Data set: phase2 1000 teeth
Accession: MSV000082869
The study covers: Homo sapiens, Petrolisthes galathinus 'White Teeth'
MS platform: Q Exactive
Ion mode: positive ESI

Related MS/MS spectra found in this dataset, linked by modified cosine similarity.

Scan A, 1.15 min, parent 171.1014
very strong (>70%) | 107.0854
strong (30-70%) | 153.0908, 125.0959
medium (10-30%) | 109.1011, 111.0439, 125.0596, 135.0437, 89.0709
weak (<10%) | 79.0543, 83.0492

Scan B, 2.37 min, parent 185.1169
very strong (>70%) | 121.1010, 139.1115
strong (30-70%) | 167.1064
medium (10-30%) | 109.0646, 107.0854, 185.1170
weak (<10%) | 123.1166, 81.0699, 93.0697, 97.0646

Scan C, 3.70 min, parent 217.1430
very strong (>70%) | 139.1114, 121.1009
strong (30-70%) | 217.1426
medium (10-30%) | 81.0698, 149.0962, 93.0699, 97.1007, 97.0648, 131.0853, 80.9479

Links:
B to C: +32.0261, +CH4O
A to B: +14.0155, +CH2

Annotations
C: [M+H]+ of C11H20O4. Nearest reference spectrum 10-Methoxy-10-oxodecanoic acid, COC(=O)CCCCCCCCC(=O)O; the fit is partial, so an isomer is as likely. Compound class: Hydroxy acids and derivatives.
B: Fragment formulas: 167.1064 C10H15O2+, 139.1115 C9H15O+, 121.1010 C9H13+, 109.0646 C7H9O+. Ion formula C10H17O3+; adduct and structure open.
A: Assigned ions: 153.0908 C9H13O2+, 107.0854 C8H11+. C9H15O3+; most likely C9H14O3 as [M+H]+. No structure assigned.
